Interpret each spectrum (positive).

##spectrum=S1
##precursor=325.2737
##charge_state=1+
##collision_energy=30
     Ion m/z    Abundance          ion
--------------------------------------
     325.273          999 C20H37O3+ precursor
     218.190           67
     169.086          103
     151.149           79    C11H19+
     139.112          128    C9H15O+
     135.116           96    C10H15+
     123.116          104     C9H15+
     121.101          159     C9H13+
     111.117           90     C8H15+
     109.101          216     C8H13+
      97.101          161     C7H13+
      97.065           98     C6H9O+
      95.086          155     C7H11+
      83.085          214     C6H11+
      81.070          115      C6H9+
      69.070          165      C5H9+
      57.070           82      C4H9+
      53.068           66
-> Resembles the [M+H-H2O]+ spectrum of MG 16:1 (m/z 311.2581); the precursor differs by +CH2. Ion formula C20H37O3+. Treat the relationship as a lead only. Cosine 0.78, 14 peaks. Retention time: 2.8 min.

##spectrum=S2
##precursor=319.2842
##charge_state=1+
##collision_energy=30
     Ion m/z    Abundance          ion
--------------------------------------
     157.085          385
     100.983          336
      85.102          635     C6H13+
      71.086          999     C5H11+
      59.046          404
      57.070          827      C4H9+
-> Ion C18H39O4+, likely [M+H]+ of C18H38O4; structure open. Estimated probability 0.95. Retention time: 2.9 min.

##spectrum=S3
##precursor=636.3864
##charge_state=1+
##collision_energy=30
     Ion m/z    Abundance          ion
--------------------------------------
     636.390           59 C31H59NO10P+ precursor
     184.073          999 C5H15NO4P+
      86.096           32
-> Composition C31H59NO10P+; not identified further. Likely class: Glycerophospholipids. Estimated probability 0.95. Retention time: 3.0 min.

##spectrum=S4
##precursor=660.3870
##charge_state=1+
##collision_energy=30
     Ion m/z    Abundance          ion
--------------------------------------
     184.073          999 C5H15NO4P+
      86.096           30
-> Composition C33H59NO10P+; not identified further. Estimated probability 0.97. Retention time: 3.0 min.

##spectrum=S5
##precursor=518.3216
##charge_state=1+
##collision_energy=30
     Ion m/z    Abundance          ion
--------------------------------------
     475.215           87
     460.250           65
     459.248          999 C21H41NaO7P+
     313.276           85
     146.982          168 C2H5NaO4P+
     114.933           67
     104.107          689   C5H14NO+
      86.096          136    C5H12N+
      86.088           51
      59.061           70
-> Lipid LPC 16:0 (C24H50NO7P, [M+Na]+), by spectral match. Branching and the place of the chain on the backbone are not determined. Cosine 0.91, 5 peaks. Retention time: 3.1 min.

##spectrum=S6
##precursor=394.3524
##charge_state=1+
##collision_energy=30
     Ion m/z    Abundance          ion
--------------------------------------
     377.328          367
     195.123          999   C8H19O5+
     154.902          217
     133.086          650
     123.117          234     C9H15+
     120.058          484
      97.065          191     C6H9O+
      93.069          225      C7H9+
      89.060          836
      85.101          352     C6H13+
      71.085          497     C5H11+
      57.070          457      C4H9+
-> Ion C21H48NO5+, likely [M+NH4]+ of C21H44O5; structure open. Likely class: Organooxygen compounds. Estimated probability 0.95. Retention time: 3.3 min.
Structure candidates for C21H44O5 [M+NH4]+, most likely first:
2-[2-[2-(2-tridecoxyethoxy)ethoxy]ethoxy]ethanol, CCCCCCCCCCCCCOCCOCCOCCOCCO, p=30%
2-[2-[2-[2-(11-methyldodecoxy)ethoxy]ethoxy]ethoxy]ethanol, CC(C)CCCCCCCCCCOCCOCCOCCOCCO, p=5%
none of these, p=65%

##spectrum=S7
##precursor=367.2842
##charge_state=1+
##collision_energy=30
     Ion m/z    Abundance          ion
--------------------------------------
     367.284          999 C22H39O4+ precursor
     350.849           89
     180.962           81
     149.134           98
     135.117          149    C10H15+
     123.117          153     C9H15+
     123.081           94    C8H11O+
     121.102          175     C9H13+
     111.117          164     C8H15+
     109.102          285     C8H13+
     107.086          120     C8H11+
      97.101          211     C7H13+
      95.085          445     C7H11+
      85.101           82     C6H13+
      83.086          323     C6H11+
      81.070          164      C6H9+
      69.070          294      C5H9+
      67.054           78      C5H7+
      57.070          128      C4H9+
      55.054           88      C4H7+
-> Composition C22H39O4+; not identified further. Estimated probability 1.00. Retention time: 3.5 min.

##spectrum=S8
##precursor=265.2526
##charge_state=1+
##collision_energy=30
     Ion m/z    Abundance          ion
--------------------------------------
     223.762          550
     204.891          545
     135.116          690    C10H15+
     121.101          999     C9H13+
-> Composition C18H33O+; not identified further. Estimated probability 0.97. Retention time: 3.5 min.
Structure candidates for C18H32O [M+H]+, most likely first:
CC1C(C)(C)C2CCC3CC(C)(C)OC3C2C1(C)C, p=21%
CC(C)CCCC(C)C1CC=C2C(O)CCCC21C, p=18%
CCCOCC(C)CCCC1(C)C2CC=C(C)C1C2, p=3%
none of these, p=58%

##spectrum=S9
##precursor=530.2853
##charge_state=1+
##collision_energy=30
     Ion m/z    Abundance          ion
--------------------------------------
     185.077           35
     184.073          272
     133.065          113     C9H9O+
     119.085          999     C9H11+
     104.107          177   C5H14NO+
-> [M+Na]+ of PE 19:1, C24H46NO8P. Another ion of the same compound would help confirm this. Estimated probability 0.91. Retention time: 3.5 min.

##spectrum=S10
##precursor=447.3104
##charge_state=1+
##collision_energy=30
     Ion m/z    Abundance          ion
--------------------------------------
     388.763           59
     321.244           60
     304.237           65
     303.232          999  C20H31O2+
     257.227           72    C19H29+
     207.211          225    C15H27+
     191.107           81  C12H15O2+
     184.073           80
     162.933           67
     127.075           69   C7H11O2+
     123.117          138     C9H15+
     109.101          120     C8H13+
      95.085          604     C7H11+
      81.070           62      C6H9+
      58.021           56
-> Ion formula probably C27H43O5+. Estimated probability 0.85. Retention time: 3.6 min.

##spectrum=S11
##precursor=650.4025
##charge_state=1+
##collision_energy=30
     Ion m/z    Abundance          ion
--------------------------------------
     650.403           47 C32H61NO10P+ precursor
     185.077           62
     184.073          999 C5H15NO4P+
-> [M]+ of PC 24:2;O2, C32H61NO10P. Estimated probability 0.92. Retention time: 3.6 min.

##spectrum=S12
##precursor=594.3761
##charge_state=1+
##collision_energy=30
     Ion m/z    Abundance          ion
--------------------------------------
     594.379           40 C29H57NO9P+ precursor
     557.457           33
     453.319          141
     184.073          999 C5H15NO4P+
     182.112           31
     114.091           34
      88.112           36
-> Composition C29H57NO9P+; not identified further. Estimated probability 0.92. Retention time: 3.6 min.

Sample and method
Species: Caenorhabditis elegans
Mass spectrometer: Thermo Orbitrap ID-X Tribrid
Medium: NGM plates with OP50, 51 mM NaCl
Time: day 1 adult
Method: positive mode lipidomics, C18
Material: whole worms (day 1 adults)
Genotype: wild type
This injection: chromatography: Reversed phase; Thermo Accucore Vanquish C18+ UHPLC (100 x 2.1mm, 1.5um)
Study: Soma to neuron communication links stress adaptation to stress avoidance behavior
